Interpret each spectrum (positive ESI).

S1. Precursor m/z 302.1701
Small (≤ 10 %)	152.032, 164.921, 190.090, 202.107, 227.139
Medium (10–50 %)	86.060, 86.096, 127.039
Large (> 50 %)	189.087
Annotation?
Fragment formulas: 227.139 C11H19N2O3+, 202.107 C9H16NO4+, 189.087 C7H13N2O4+, 127.039 C6H7O3+, 86.096 C5H12N+, 86.060 C4H8NO+. C13H24N3O5+; most likely C13H23N3O5 as [M+H]+. No structure assigned. Likely class: Carboxylic acids and derivatives. Confidence 0.97. It comes off at 0.4 min.
Possible structures for C13H23N3O5 [M+H]+ (probability): CC(C)CC(N)C(=O)N1CC(O)CC1C(=O)NCC(=O)O (in silico) 0.09 | CCC(C)C(N)C(=O)N1CC(O)CC1C(=O)NCC(=O)O (in silico) 0.06 | not listed 0.85

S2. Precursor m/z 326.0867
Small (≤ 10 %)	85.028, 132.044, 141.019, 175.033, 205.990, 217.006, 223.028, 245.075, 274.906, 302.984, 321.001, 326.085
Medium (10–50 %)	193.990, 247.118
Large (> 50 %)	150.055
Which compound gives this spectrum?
Fragment formulas: 150.055 C8H8NO2+, 141.019 C6H5O4+, 132.044 C8H6NO+. Ion formula C14H16NO8+; adduct and structure open. Confidence 0.97. It comes off at 1.3 min.

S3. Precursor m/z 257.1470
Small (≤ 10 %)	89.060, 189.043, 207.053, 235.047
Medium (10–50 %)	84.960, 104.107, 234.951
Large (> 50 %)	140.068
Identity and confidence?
Ion formula C10H22N2NaO4+; adduct and structure open. Confidence 0.98. It comes off at 1.5 min.

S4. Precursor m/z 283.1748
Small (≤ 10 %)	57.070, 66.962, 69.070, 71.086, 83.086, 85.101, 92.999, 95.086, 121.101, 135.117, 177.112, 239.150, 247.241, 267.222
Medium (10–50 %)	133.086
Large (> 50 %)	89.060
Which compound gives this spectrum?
Main product ions: 133.086 C6H13O3+, 89.060 C4H9O2+. Ion formula C12H27O7+; adduct and structure open. Likely class: Organooxygen compounds. Confidence 1.00. It comes off at 1.6 min.

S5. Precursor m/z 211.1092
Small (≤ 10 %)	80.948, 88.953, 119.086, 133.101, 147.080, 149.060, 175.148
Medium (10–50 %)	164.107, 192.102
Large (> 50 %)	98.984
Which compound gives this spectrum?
C8H20O4P+; most likely C8H19O4P as [M+H]+. No structure assigned. Confidence 0.97. It comes off at 3.3 min.
Possible structures for C8H19O4P [M+H]+ (probability): Di-n-butyl phosphate, CCCCOP(=O)(O)OCCCC 0.19 | not listed 0.81

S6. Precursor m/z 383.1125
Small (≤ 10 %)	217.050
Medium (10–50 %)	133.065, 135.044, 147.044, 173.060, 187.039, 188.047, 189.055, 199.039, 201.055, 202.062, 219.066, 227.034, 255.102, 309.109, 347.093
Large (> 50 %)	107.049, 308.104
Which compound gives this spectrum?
Ion formula probably C21H19O7+. Confidence 0.69. It comes off at 3.3 min.

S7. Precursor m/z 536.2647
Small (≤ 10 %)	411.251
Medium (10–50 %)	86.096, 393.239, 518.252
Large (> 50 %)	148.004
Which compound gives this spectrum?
Main product ions: 411.251 C24H36NaO4+, 86.096 C5H12N+. C26H43NNaO7S+; most likely C26H43NO7S as [M+Na]+. No structure assigned. Confidence 0.97. It comes off at 3.9 min.

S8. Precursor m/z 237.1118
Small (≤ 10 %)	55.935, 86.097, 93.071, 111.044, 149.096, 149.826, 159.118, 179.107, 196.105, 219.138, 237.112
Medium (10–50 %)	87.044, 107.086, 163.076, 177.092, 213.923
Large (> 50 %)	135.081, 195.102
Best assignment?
Peaks explained: 195.102 C11H15O3+, 135.081 C9H11O+. Ion formula C13H17O4+; adduct and structure open. Confidence 0.97. It comes off at 4.1 min.

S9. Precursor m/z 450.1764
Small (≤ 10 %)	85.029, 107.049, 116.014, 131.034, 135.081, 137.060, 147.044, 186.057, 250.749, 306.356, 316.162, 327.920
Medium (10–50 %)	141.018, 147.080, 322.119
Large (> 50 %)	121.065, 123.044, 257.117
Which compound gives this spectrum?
Peaks explained: 257.117 C16H17O3+, 123.044 C7H7O2+. C22H28NO9+; most likely C22H24O9 as [M+NH4]+. No structure assigned. Confidence 0.96. It comes off at 4.2 min.

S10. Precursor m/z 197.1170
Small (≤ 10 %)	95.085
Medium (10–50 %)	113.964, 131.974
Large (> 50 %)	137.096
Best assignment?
Peaks explained: 137.096 C9H13O+, 95.085 C7H11+. Ion formula C11H17O3+; adduct and structure open. Confidence 0.98. It comes off at 5.2 min.
Possible structures for C11H16O3 [M+H]+ (probability): (4,6,6-trimethyl-2-oxocyclohex-3-en-1-yl) acetate, CC(=O)OC1C(=O)C=C(C)CC1(C)C 0.11 | 1-(1,3-dimethyl-5-oxocyclopent-2-en-1-yl)ethyl acetate, CC(=O)OC(C)C1(C)C=C(C)CC1=O 0.05 | not listed 0.84

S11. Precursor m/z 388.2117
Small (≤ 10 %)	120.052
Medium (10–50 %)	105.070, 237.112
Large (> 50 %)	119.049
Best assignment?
Ion formula probably C22H30NO5+. Confidence 0.83. It comes off at 5.8 min.

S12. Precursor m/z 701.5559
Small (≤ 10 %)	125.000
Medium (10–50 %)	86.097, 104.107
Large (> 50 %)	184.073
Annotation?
Assigned ions: 184.073 C5H15NO4P+, 125.000 C2H6O4P+, 104.107 C5H14NO+, 86.097 C5H12N+. SM 34:2;O2, C39H77N2O6P, [M+H]+; sphingomyelin by its class-specific fragments. It comes off at 6.2 min.

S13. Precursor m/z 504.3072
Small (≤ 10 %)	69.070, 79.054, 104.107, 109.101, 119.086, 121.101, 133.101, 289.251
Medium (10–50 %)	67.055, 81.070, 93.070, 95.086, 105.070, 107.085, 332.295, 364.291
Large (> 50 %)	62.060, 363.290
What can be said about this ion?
Main product ions: 363.290 C23H39O3+, 62.060 C2H8NO+. lysophosphatidylethanolamine; LPE 20:3; C25H46NO7P; [M+H]+. Double-bond position and branching are not determined. It comes off at 6.3 min.

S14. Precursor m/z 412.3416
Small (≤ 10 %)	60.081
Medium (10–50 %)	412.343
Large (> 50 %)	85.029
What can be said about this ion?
Peaks explained: 85.029 C4H5O2+, 60.081 C3H10N+. Ion formula C24H46NO4+; adduct and structure open. Confidence 1.00. It comes off at 6.6 min.

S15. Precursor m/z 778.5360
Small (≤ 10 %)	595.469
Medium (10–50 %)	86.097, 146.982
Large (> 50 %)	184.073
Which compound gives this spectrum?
C44H77NO8P+; most likely C44H76NO8P as [M+H]+. No structure assigned. Confidence 0.95. It comes off at 7.0 min.

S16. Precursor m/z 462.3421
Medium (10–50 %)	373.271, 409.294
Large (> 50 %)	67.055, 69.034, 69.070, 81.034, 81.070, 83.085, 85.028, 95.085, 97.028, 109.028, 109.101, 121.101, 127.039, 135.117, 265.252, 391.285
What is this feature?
Assigned ions: 95.085 C7H11+, 81.034 C5H5O+. C24H48NO7+; most likely C24H44O7 as [M+NH4]+. No structure assigned. Confidence 0.99. It comes off at 7.1 min.

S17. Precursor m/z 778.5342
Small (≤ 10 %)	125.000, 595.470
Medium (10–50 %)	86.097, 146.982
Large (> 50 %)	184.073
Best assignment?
Fragments: 146.982 C2H5NaO4P+, 86.097 C5H12N+. Ion formula C42H78NNaO8P+; adduct and structure open. Confidence 0.97. It comes off at 7.5 min.

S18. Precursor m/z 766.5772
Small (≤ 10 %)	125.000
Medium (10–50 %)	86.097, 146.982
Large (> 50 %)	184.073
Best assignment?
Fragments: 184.073 C5H15NO4P+, 125.000 C2H6O4P+, 86.097 C5H12N+. Ion formula C44H81NO7P+; adduct and structure open. Confidence 0.99. It comes off at 7.9 min.

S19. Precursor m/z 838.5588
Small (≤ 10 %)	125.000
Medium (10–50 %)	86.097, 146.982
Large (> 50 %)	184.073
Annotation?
Main product ions: 184.073 C5H15NO4P+, 125.000 C2H6O4P+, 86.097 C5H12N+. Ion formula C46H81NO10P+; adduct and structure open. Confidence 0.97. It comes off at 8.5 min.

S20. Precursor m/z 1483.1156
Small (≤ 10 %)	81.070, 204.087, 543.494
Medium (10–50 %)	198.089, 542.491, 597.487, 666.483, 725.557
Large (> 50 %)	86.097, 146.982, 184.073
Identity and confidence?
Not annotated. It comes off at 8.6 min.

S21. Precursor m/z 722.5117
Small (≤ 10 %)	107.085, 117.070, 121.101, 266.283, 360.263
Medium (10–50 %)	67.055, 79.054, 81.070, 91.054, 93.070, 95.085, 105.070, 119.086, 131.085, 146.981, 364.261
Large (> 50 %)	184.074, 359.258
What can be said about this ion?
Peaks explained: 359.258 C23H35O3+, 184.074 C5H15NO4P+. Ion formula C41H73NO7P+; adduct and structure open. Confidence 1.00. It comes off at 8.7 min.

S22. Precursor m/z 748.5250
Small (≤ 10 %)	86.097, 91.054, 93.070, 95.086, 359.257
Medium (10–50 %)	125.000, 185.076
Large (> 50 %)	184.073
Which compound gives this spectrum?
Peaks explained: 359.257 C23H35O3+, 184.073 C5H15NO4P+, 125.000 C2H6O4P+, 95.086 C7H11+, 93.070 C7H9+, 91.054 C7H7+. Ion formula C43H75NO7P+; adduct and structure open. Confidence 0.96. It comes off at 8.8 min.

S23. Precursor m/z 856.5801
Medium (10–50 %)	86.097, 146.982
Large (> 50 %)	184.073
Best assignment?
Peaks explained: 184.073 C5H15NO4P+, 86.097 C5H12N+. [M+H]+ of PC 42:9, C50H82NO8P. Confidence 0.96. It comes off at 8.9 min.

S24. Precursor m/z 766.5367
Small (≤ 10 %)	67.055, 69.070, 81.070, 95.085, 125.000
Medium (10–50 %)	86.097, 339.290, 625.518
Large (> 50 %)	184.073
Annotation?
Peaks explained: 339.290 C21H39O3+, 184.073 C5H15NO4P+, 95.085 C7H11+, 86.097 C5H12N+. Ion formula C43H77NO8P+; adduct and structure open. Likely class: Glycerophospholipids. Confidence 0.93. It comes off at 9.2 min.
